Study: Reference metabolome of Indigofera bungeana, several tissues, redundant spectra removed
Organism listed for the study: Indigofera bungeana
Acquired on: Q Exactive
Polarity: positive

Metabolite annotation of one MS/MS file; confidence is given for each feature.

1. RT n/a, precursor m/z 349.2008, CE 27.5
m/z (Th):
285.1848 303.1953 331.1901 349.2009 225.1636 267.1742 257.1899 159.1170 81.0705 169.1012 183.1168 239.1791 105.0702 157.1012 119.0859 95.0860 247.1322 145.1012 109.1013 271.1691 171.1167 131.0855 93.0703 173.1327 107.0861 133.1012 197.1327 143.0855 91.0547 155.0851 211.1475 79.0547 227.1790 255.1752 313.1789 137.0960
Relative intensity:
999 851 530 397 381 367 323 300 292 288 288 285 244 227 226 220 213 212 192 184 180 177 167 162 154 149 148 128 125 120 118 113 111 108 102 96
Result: Ion C20H29O5+, likely [M+H]+ of C20H28O5; structure open. Confidence 0.82.
Peak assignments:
79.0547: C6H7+
81.0705: C6H9+
91.0547: C7H7+
93.0703: C7H9+
95.0860: C7H11+
105.0702: C8H9+
107.0861: C8H11+
109.1013: C8H13+
119.0859: C9H11+
131.0855: C10H11+
133.1012: C10H13+
137.0960: C9H13O+
143.0855: C11H11+
145.1012: C11H13+
155.0851: C12H11+
157.1012: C12H13+
159.1170: C12H15+
169.1012: C13H13+
171.1167: C13H15+
173.1327: C13H17+
183.1168: C14H15+
197.1327: C15H17+
211.1475: C16H19+
225.1636: C17H21+
227.1790: C17H23+
239.1791: C18H23+
247.1322: C15H19O3+
255.1752: C18H23O+ loss of C2H6O4
257.1899: C18H25O+ loss of C2H4O4
267.1742: C19H23O+ loss of CH6O4
271.1691: C18H23O2+ loss of C2H6O3
285.1848: C19H25O2+ loss of CH2O2 + H2O
303.1953: C19H27O3+ loss of CH2O2
331.1901: C20H27O4+ loss of H2O
349.2009: C20H29O5+ (precursor)

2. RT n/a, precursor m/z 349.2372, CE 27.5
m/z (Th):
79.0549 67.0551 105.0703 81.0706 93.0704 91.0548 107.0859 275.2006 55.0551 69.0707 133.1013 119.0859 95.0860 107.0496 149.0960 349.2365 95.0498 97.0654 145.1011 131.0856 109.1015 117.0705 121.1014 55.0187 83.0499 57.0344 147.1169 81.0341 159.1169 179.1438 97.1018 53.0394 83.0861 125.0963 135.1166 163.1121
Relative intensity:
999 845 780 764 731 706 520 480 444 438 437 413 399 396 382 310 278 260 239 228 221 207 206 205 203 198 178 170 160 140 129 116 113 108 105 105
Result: Ion formula C21H33O4+; adduct and structure open. Confidence 1.00.
Candidates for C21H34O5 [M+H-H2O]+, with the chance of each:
CCC=CCC1C(=O)C=CC1CCCCCCCC(=O)OCC(O)CO (0.38)
not listed (0.62)
Peak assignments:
53.0394: C4H5+
55.0187: C3H3O+
55.0551: C4H7+
57.0344: C3H5O+
67.0551: C5H7+
69.0707: C5H9+
79.0549: C6H7+
81.0341: C5H5O+
81.0706: C6H9+
83.0499: C5H7O+
83.0861: C6H11+
91.0548: C7H7+
93.0704: C7H9+
95.0498: C6H7O+
95.0860: C7H11+
97.0654: C6H9O+
97.1018: C7H13+
105.0703: C8H9+
107.0496: C7H7O+
107.0859: C8H11+
109.1015: C8H13+
117.0705: C9H9+
119.0859: C9H11+
121.1014: C9H13+
125.0963: C8H13O+
131.0856: C10H11+
133.1013: C10H13+
135.1166: C10H15+
145.1011: C11H13+
147.1169: C11H15+
149.0960: C10H13O+
159.1169: C12H15+
163.1121: C11H15O+
179.1438: C12H19O+
275.2006: C18H27O2+ loss of C3H6O2
349.2365: C21H33O4+ (precursor)

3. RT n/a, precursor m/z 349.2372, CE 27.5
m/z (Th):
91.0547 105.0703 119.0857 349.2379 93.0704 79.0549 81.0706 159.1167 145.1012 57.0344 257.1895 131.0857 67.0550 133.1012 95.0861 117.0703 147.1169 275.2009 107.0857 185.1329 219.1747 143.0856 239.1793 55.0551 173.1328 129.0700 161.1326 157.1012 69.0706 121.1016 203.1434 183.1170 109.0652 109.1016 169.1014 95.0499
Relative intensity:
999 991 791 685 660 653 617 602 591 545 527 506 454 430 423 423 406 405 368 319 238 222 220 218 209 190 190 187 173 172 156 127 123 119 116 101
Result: Ion formula C21H33O4+; adduct and structure open. Confidence 1.00.
Candidates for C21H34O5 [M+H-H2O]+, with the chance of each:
CCC=CCC1C(=O)C=CC1CCCCCCCC(=O)OCC(O)CO (0.38)
not listed (0.62)
Peak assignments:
55.0551: C4H7+
57.0344: C3H5O+
67.0550: C5H7+
69.0706: C5H9+
79.0549: C6H7+
81.0706: C6H9+
91.0547: C7H7+
93.0704: C7H9+
95.0499: C6H7O+
95.0861: C7H11+
105.0703: C8H9+
107.0857: C8H11+
109.0652: C7H9O+
109.1016: C8H13+
117.0703: C9H9+
119.0857: C9H11+
121.1016: C9H13+
129.0700: C10H9+
131.0857: C10H11+
133.1012: C10H13+
143.0856: C11H11+
145.1012: C11H13+
147.1169: C11H15+
157.1012: C12H13+
159.1167: C12H15+
161.1326: C12H17+
169.1014: C13H13+
173.1328: C13H17+
183.1170: C14H15+
185.1329: C14H17+
203.1434: C14H19O+
219.1747: C15H23O+
239.1793: C18H23+
257.1895: C18H25O+ loss of C3H8O3
275.2009: C18H27O2+ loss of C3H6O2
349.2379: C21H33O4+ (precursor)

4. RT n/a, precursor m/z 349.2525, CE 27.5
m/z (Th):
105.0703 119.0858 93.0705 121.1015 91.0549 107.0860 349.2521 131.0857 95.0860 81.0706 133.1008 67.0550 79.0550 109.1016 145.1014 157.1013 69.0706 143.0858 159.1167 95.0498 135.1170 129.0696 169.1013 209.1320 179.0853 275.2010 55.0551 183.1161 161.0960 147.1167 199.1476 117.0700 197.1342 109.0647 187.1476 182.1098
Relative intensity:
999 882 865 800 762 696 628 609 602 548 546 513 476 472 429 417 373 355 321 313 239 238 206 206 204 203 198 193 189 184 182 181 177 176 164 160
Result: Ion formula C25H33O+; adduct and structure open. Confidence 0.91.
Candidates, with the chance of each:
CC(C=O)=CC=CC=C(C)C=CC=C(C)C=CC1C(C)=CC(O)CC1(C)C as [M+H-H2O]+ (0.09)
CC(C=O)=CC=CC=C(C)C=CC=C(C)C=CC1C(C)=CC=CC1(C)C as [M+H]+ (in silico) (0.04)
CC(C)=CC=CC(C)=CC=CC(C)=CC=CC=C(C)C=CC=C(C)C=O as [M+H]+ (in silico) (0.03)
not listed (0.84)
Peak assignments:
55.0551: C4H7+
67.0550: C5H7+
69.0706: C5H9+
79.0550: C6H7+
81.0706: C6H9+
91.0549: C7H7+
93.0705: C7H9+
95.0498: C6H7O+
95.0860: C7H11+
105.0703: C8H9+
107.0860: C8H11+
109.0647: C7H9O+
109.1016: C8H13+
117.0700: C9H9+
119.0858: C9H11+
121.1015: C9H13+
129.0696: C10H9+
131.0857: C10H11+
133.1008: C10H13+
135.1170: C10H15+
143.0858: C11H11+
145.1014: C11H13+
147.1167: C11H15+
157.1013: C12H13+
159.1167: C12H15+
161.0960: C11H13O+
169.1013: C13H13+
179.0853: C14H11+
182.1098: C14H14+•
183.1161: C14H15+
187.1476: C14H19+
199.1476: C15H19+
209.1320: C16H17+
349.2521: C25H33O+ (precursor)

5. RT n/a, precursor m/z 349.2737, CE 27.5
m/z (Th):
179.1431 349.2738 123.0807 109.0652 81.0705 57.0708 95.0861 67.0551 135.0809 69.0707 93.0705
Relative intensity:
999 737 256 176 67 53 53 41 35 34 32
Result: Ion formula C22H37O3+; adduct and structure open. Likely class: Fatty Acyls. Confidence 1.00.
Peak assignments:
57.0708: C4H9+
67.0551: C5H7+
81.0705: C6H9+
95.0861: C7H11+
109.0652: C7H9O+
123.0807: C8H11O+
179.1431: C12H19O+
349.2738: C22H37O3+ (precursor)

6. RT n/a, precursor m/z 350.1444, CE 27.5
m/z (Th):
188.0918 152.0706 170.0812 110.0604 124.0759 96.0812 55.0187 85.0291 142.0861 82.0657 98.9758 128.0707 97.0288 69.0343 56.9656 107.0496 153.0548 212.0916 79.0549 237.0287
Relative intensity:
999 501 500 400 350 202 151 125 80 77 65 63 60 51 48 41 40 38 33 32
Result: Ion formula C14H24NO9+; adduct and structure open. Confidence 0.99.
Peak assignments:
55.0187: C3H3O+
69.0343: C4H5O+
82.0657: C5H8N+
85.0291: C4H5O2+
96.0812: C6H10N+
97.0288: C5H5O2+
107.0496: C7H7O+
110.0604: C6H8NO+
124.0759: C7H10NO+
128.0707: C6H10NO2+
142.0861: C7H12NO2+
152.0706: C8H10NO2+
153.0548: C8H9O3+
170.0812: C8H12NO3+
188.0918: C8H14NO4+

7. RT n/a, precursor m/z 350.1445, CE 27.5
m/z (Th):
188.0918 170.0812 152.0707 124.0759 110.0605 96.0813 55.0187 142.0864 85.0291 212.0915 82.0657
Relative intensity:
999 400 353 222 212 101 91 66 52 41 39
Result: Ion formula C14H24NO9+; adduct and structure open. Confidence 0.99.
Peak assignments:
55.0187: C3H3O+
85.0291: C4H5O2+
96.0813: C6H10N+
110.0605: C6H8NO+
124.0759: C7H10NO+
142.0864: C7H12NO2+
152.0707: C8H10NO2+
170.0812: C8H12NO3+
188.0918: C8H14NO4+
212.0915: C10H14NO4+

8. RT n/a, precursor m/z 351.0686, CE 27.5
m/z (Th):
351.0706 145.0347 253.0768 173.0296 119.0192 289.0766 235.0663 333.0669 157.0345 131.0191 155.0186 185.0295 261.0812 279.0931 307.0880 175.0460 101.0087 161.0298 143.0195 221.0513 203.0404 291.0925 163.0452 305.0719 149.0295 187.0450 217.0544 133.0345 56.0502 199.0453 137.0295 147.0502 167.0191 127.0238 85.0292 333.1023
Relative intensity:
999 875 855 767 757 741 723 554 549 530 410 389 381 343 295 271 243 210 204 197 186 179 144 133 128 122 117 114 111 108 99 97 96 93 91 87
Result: Unknown.

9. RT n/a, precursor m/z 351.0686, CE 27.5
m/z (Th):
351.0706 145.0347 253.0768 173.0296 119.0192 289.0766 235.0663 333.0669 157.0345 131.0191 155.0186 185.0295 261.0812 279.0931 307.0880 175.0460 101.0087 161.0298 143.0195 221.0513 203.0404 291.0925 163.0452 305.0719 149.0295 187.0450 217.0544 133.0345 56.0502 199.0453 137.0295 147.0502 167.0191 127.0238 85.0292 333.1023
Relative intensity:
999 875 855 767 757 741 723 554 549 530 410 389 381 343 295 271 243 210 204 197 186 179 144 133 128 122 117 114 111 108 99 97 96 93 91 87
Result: No confident match or formula.

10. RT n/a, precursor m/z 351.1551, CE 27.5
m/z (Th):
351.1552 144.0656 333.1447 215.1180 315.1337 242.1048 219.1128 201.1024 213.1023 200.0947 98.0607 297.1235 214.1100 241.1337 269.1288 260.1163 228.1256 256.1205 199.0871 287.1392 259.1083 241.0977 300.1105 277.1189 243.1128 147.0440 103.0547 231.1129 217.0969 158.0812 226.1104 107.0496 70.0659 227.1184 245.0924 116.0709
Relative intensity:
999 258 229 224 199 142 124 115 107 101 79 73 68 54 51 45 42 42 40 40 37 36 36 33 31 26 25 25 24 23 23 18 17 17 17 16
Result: Ion C17H23N2O6+, likely [M+H]+ of C17H22N2O6; structure open. Confidence 0.78.
Peak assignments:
70.0659: C4H8N+
98.0607: C5H8NO+
103.0547: C8H7+
107.0496: C7H7O+
116.0709: C5H10NO2+
144.0656: C6H10NO3+
147.0440: C9H7O2+
158.0812: C7H12NO3+
199.0871: C12H11N2O+
200.0947: C12H12N2O+•
201.1024: C12H13N2O+
213.1023: C13H13N2O+
214.1100: C13H14N2O+•
215.1180: C13H15N2O+
217.0969: C12H13N2O2+
219.1128: C12H15N2O2+
227.1184: C14H15N2O+
228.1256: C14H16N2O+•
231.1129: C13H15N2O2+
241.0977: C14H13N2O2+
241.1337: C15H17N2O+
242.1048: C14H14N2O2+•
243.1128: C14H15N2O2+
245.0924: C13H13N2O3+
256.1205: C15H16N2O2+•
259.1083: C14H15N2O3+ loss of C3H8O3
260.1163: C14H16N2O3+•
269.1288: C16H17N2O2+ loss of CH6O4
277.1189: C14H17N2O4+ loss of C3H6O2
287.1392: C16H19N2O3+ loss of CH2O2 + H2O
297.1235: C17H17N2O3+ loss of 3 H2O
300.1105: C16H16N2O4+•
315.1337: C17H19N2O4+ loss of 2 H2O
333.1447: C17H21N2O5+ loss of H2O
351.1552: C17H23N2O6+ (precursor)

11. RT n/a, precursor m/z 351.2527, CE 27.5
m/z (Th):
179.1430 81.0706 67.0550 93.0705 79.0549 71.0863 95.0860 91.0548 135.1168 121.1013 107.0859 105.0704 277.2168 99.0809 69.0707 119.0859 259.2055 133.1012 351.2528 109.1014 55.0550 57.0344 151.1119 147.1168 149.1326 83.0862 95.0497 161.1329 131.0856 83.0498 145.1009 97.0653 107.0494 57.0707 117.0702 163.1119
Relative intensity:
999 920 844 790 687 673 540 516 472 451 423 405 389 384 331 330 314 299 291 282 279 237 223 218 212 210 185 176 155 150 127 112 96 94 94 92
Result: Ion formula C21H35O4+; adduct and structure open. Confidence 1.00.
Peak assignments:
55.0550: C4H7+
57.0344: C3H5O+
57.0707: C4H9+
67.0550: C5H7+
69.0707: C5H9+
71.0863: C5H11+
79.0549: C6H7+
81.0706: C6H9+
83.0498: C5H7O+
83.0862: C6H11+
91.0548: C7H7+
93.0705: C7H9+
95.0497: C6H7O+
95.0860: C7H11+
97.0653: C6H9O+
99.0809: C6H11O+
105.0704: C8H9+
107.0494: C7H7O+
107.0859: C8H11+
109.1014: C8H13+
117.0702: C9H9+
119.0859: C9H11+
121.1013: C9H13+
131.0856: C10H11+
133.1012: C10H13+
135.1168: C10H15+
145.1009: C11H13+
147.1168: C11H15+
149.1326: C11H17+
151.1119: C10H15O+
161.1329: C12H17+
163.1119: C11H15O+
179.1430: C12H19O+
259.2055: C18H27O+ loss of C3H8O3
277.2168: C18H29O2+ loss of C3H6O2
351.2528: C21H35O4+ (precursor)

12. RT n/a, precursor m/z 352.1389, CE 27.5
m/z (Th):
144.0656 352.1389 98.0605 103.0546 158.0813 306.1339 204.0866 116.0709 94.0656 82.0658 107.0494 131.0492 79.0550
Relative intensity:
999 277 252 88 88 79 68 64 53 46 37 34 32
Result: Ion C17H22NO7+, likely [M+H]+ of C17H21NO7; structure open. Confidence 0.96.
Peak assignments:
82.0658: C5H8N+
94.0656: C6H8N+
98.0605: C5H8NO+
103.0546: C8H7+
116.0709: C5H10NO2+
144.0656: C6H10NO3+
158.0813: C7H12NO3+
204.0866: C8H14NO5+
306.1339: C16H20NO5+ loss of CH2O2
352.1389: C17H22NO7+ (precursor)

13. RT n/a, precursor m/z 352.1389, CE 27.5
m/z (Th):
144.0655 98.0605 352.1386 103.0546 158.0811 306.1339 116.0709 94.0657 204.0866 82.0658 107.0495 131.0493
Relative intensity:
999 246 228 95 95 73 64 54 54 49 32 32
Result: Ion C17H22NO7+, likely [M+H]+ of C17H21NO7; structure open. Confidence 0.96.
Peak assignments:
82.0658: C5H8N+
94.0657: C6H8N+
98.0605: C5H8NO+
103.0546: C8H7+
116.0709: C5H10NO2+
144.0655: C6H10NO3+
158.0811: C7H12NO3+
204.0866: C8H14NO5+
306.1339: C16H20NO5+ loss of CH2O2
352.1386: C17H22NO7+ (precursor)

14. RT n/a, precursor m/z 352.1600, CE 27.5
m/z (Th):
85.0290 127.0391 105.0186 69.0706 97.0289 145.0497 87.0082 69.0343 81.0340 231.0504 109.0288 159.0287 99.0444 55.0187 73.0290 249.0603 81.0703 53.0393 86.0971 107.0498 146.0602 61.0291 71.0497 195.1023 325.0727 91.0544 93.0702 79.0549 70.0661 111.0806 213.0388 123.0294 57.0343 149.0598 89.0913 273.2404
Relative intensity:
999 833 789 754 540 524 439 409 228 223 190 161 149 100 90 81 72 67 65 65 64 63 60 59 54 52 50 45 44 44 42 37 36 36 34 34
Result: Ion C14H26NO9+, likely [M+NH4]+ of C14H22O9; structure open. Confidence 0.99.
Candidates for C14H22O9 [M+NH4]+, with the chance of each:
CC(C)=CCOC1OC(COC(=O)CC(=O)O)C(O)C(O)C1O (in silico) (0.10)
C=CC(C)(C)OC1OC(COC(=O)CC(=O)O)C(O)C(O)C1O (in silico) (0.04)
not listed (0.86)
Peak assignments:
53.0393: C4H5+
55.0187: C3H3O+
61.0291: C2H5O2+
69.0343: C4H5O+
69.0706: C5H9+
71.0497: C4H7O+
73.0290: C3H5O2+
79.0549: C6H7+
81.0340: C5H5O+
81.0703: C6H9+
85.0290: C4H5O2+
87.0082: C3H3O3+
91.0544: C7H7+
93.0702: C7H9+
97.0289: C5H5O2+
99.0444: C5H7O2+
105.0186: C3H5O4+
107.0498: C7H7O+
109.0288: C6H5O2+
111.0806: C7H11O+
127.0391: C6H7O3+
145.0497: C6H9O4+
159.0287: C6H7O5+
195.1023: C11H15O3+
249.0603: C9H13O8+

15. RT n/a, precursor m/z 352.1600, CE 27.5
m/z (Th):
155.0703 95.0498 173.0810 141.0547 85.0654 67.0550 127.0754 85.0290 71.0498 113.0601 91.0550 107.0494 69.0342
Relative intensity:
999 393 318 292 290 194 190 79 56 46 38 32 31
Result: Ion C14H26NO9+, likely [M+NH4]+ of C14H22O9; structure open. Confidence 0.97.
Peak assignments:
67.0550: C5H7+
71.0498: C4H7O+
85.0290: C4H5O2+
85.0654: C5H9O+
95.0498: C6H7O+
113.0601: C6H9O2+
127.0754: C7H11O2+
141.0547: C7H9O3+
155.0703: C8H11O3+
173.0810: C8H13O4+

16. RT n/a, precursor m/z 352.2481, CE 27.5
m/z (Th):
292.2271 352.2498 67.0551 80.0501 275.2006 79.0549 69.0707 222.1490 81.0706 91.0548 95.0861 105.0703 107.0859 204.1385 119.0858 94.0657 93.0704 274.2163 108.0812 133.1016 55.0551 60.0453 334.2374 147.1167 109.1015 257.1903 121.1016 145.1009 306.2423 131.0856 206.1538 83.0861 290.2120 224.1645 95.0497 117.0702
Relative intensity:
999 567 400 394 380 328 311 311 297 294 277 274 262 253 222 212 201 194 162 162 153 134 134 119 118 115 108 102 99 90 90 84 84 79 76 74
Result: Ion formula C20H34NO4+; adduct and structure open. Confidence 0.99.
Peak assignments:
55.0551: C4H7+
60.0453: C2H6NO+
67.0551: C5H7+
69.0707: C5H9+
79.0549: C6H7+
80.0501: C5H6N+
81.0706: C6H9+
83.0861: C6H11+
91.0548: C7H7+
93.0704: C7H9+
94.0657: C6H8N+
95.0497: C6H7O+
95.0861: C7H11+
105.0703: C8H9+
107.0859: C8H11+
108.0812: C7H10N+
109.1015: C8H13+
117.0702: C9H9+
119.0858: C9H11+
121.1016: C9H13+
131.0856: C10H11+
133.1016: C10H13+
145.1009: C11H13+
147.1167: C11H15+
204.1385: C13H18NO+
206.1538: C13H20NO+
222.1490: C13H20NO2+
224.1645: C13H22NO2+
257.1903: C18H25O+ loss of C2H9NO3
274.2163: C18H28NO+ loss of C2H6O3
275.2006: C18H27O2+ loss of C2H7NO2
290.2120: C18H28NO2+ loss of C2H6O2
292.2271: C18H30NO2+ loss of C2H4O2
306.2423: C19H32NO2+ loss of CH2O2
334.2374: C20H32NO3+ loss of H2O
352.2498: C20H34NO4+ (precursor)

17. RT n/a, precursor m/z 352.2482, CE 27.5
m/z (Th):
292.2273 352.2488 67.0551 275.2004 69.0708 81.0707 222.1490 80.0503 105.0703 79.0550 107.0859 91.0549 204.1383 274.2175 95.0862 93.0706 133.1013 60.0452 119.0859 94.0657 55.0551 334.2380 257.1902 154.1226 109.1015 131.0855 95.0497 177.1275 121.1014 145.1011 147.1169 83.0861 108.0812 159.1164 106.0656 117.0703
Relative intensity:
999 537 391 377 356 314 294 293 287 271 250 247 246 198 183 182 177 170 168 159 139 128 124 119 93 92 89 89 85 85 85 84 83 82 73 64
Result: Ion formula C20H34NO4+; adduct and structure open. Confidence 0.99.
Peak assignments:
55.0551: C4H7+
60.0452: C2H6NO+
67.0551: C5H7+
69.0708: C5H9+
79.0550: C6H7+
80.0503: C5H6N+
81.0707: C6H9+
83.0861: C6H11+
91.0549: C7H7+
93.0706: C7H9+
94.0657: C6H8N+
95.0497: C6H7O+
95.0862: C7H11+
105.0703: C8H9+
106.0656: C7H8N+
107.0859: C8H11+
108.0812: C7H10N+
109.1015: C8H13+
117.0703: C9H9+
119.0859: C9H11+
121.1014: C9H13+
131.0855: C10H11+
133.1013: C10H13+
145.1011: C11H13+
147.1169: C11H15+
154.1226: C9H16NO+
159.1164: C12H15+
177.1275: C12H17O+
204.1383: C13H18NO+
222.1490: C13H20NO2+
257.1902: C18H25O+ loss of C2H9NO3
274.2175: C18H28NO+ loss of C2H6O3
275.2004: C18H27O2+ loss of C2H7NO2
292.2273: C18H30NO2+ loss of C2H4O2
334.2380: C20H32NO3+ loss of H2O
352.2488: C20H34NO4+ (precursor)

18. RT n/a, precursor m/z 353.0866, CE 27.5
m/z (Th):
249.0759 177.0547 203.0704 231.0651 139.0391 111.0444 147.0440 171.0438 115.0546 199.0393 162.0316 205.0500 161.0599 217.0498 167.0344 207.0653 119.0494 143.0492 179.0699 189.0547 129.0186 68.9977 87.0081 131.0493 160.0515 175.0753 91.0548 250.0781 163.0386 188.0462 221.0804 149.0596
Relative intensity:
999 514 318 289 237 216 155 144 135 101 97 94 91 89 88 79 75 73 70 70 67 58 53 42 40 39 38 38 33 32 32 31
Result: Ion C16H17O9+, likely [M+H]+ of C16H16O9; structure open. Confidence 0.86.
Peak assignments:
68.9977: C3HO2+
87.0081: C3H3O3+
111.0444: C6H7O2+
115.0546: C9H7+
119.0494: C8H7O+
129.0186: C5H5O4+
131.0493: C9H7O+
139.0391: C7H7O3+
143.0492: C10H7O+
147.0440: C9H7O2+
161.0599: C10H9O2+
167.0344: C8H7O4+
171.0438: C11H7O2+
177.0547: C10H9O3+
179.0699: C10H11O3+
189.0547: C11H9O3+
199.0393: C12H7O3+
203.0704: C12H11O3+
205.0500: C11H9O4+
207.0653: C11H11O4+
217.0498: C12H9O4+
231.0651: C13H11O4+
249.0759: C13H13O5+
